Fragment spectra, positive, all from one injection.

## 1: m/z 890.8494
peakList = [(575.5038, 936), (589.5546, 1052, "C39H73O3+"), (591.5699, 6523, "C39H75O3+"), (593.5861, 4609, "C39H77O3+"), (603.5317, 877), (617.5858, 5498, "C41H77O3+"), (619.6011, 1174, "C41H79O3+"), (645.6178, 1503, "C43H81O3+"), (873.8260, 1439, "C57H109O5+ (NH3 lost)"), (890.8492, 10000, "precursor")]
Which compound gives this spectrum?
Ion formula probably C57H112NO5+. Eluted at 679 s.

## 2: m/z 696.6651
peakList = [(135.1174, 248), (161.1320, 297), (175.1483, 205), (243.2089, 483), (369.3516, 10000, "C27H45+"), (397.3815, 2374, "C29H49+"), (409.2682, 216), (579.5395, 312), (581.5398, 4385), (696.6663, 2125, "precursor")]
What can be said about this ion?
Level 3: CE 20:1 | C47H82O2 | [M+NH4]+. Eluted at 681 s.

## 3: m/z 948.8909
peakList = [(549.4877, 292, "C35H65O4+"), (563.5035, 554, "C36H67O4+"), (577.5211, 1390, "C37H69O4+"), (591.5378, 410), (649.6083, 2256), (661.6109, 328, "C43H81O4+"), (675.6268, 1891, "C44H83O4+"), (677.6427, 506, "C44H85O4+"), (689.6433, 242, "C45H85O4+"), (948.8892, 10000, "precursor")]
Best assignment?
Level 3: TG 57:1 | C60H114O6 | [M+NH4]+. Eluted at 689 s.

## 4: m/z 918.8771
peakList = [(575.5033, 1536), (577.5159, 548, "C37H69O4+"), (603.5315, 582), (619.6007, 5532, "C41H79O3+"), (621.6157, 5293, "C41H81O3+"), (645.6163, 8618, "C43H81O3+"), (647.6342, 1598, "C43H83O3+"), (673.6464, 877, "C45H85O3+"), (901.8543, 1423, "C59H113O5+ (NH3 lost)"), (918.8815, 10000, "precursor")]
Which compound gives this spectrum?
Ion formula probably C59H116NO5+. Eluted at 694 s.

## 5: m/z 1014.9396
peakList = [(453.4282, 126, "C29H57O3+"), (601.5178, 1774, "C39H69O4+"), (603.5306, 173), (629.5402, 250, "C40H71NO4+•"), (687.6235, 141), (689.6437, 110, "C45H85O4+"), (715.6573, 1930, "C47H87O4+"), (717.6732, 2047, "C47H89O4+"), (997.9066, 206), (1014.9391, 10000, "precursor")]
What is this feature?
triacylglycerol; TG 62:3; C65H120O6; [M+NH4]+. Eluted at 702 s.

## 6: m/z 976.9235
peakList = [(577.5187, 1005, "C37H69O4+"), (591.5311, 364, "C38H71O4+"), (605.5518, 314, "C39H73O4+"), (675.6270, 495, "C44H83O4+"), (677.6422, 1840, "C44H85O4+"), (689.6423, 379, "C45H85O4+"), (703.6617, 1453, "C46H87O4+"), (705.6763, 197, "C46H89O4+"), (717.6710, 144, "C47H89O4+"), (976.9252, 10000, "precursor")]
Identity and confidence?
Level 3: TG 59:1 | C62H118O6 | [M+NH4]+. Only the total of carbons and double bonds is known. Eluted at 710 s.

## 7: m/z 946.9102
peakList = [(369.3580, 681), (575.5062, 799), (603.5412, 1060), (645.6233, 553), (647.6323, 6631, "C43H83O3+"), (649.6476, 4126, "C43H85O3+"), (673.6520, 7705, "C45H85O3+"), (675.6625, 933, "C45H87O3+"), (929.8741, 1172), (946.9136, 10000, "precursor")]
Annotation?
Ion formula probably C61H120NO5+. Eluted at 715 s.

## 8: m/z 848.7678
peakList = [(184.0746, 882, "C12H10NO+"), (549.4891, 3428, "C35H65O4+"), (551.4998, 1383, "C35H67O4+"), (575.5034, 6089, "C37H67O4+"), (577.5091, 1610), (577.5426, 927), (723.3728, 928), (744.4424, 776), (761.5952, 1458), (848.7687, 10000, "precursor")]
Best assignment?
The ion is C53H102NO6+. Likely class: Glycerolipids. (p = 0.99). Eluted at 911 s.

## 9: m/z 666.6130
peakList = [(161.1294, 364), (369.3515, 10000, "C27H45+"), (631.5382, 309), (649.5466, 1096), (649.5710, 209)]
Best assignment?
C45H80NO2+; most likely C45H76O2 as [M+NH4]+. No structure assigned. Likely class: Steroids and steroid derivatives. (p = 0.98). Eluted at 980 s.

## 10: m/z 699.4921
peakList = [(579.5304, 2239, "C35H72NaO4+ (C2HO4P lost)"), (601.5152, 3521, "C37H70NaO4+ (H3PO4 lost)"), (699.4898, 10000, "precursor")]
Which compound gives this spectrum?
C37H73NaO8P+; most likely C37H73O8P as [M+Na]+. No structure assigned. Likely class: Glycerophospholipids. (p = 0.99). Eluted at 1039 s.

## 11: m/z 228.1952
peakList = [(55.0569, 1919), (67.0560, 2881), (81.0712, 2747), (95.0862, 6201, "C7H11+ (C6H15NO2 lost)"), (109.1015, 2593, "C8H13+ (C5H13NO2 lost)"), (149.0619, 2810), (175.1479, 5132, "C13H19+ (2 H2O + NH3 lost)"), (193.1575, 4529, "C13H21O+ (H2O + NH3 lost)"), (211.1692, 5337, "C13H23O2+ (NH3 lost)"), (228.1958, 10000, "precursor")]
Which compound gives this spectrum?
The ion is C13H26NO2+. Likely class: Fatty Acyls. (p = 1.00). Eluted at 1088 s.

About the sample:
Species: Homo sapiens
Sample: clinical group: control; material: plasma
Study: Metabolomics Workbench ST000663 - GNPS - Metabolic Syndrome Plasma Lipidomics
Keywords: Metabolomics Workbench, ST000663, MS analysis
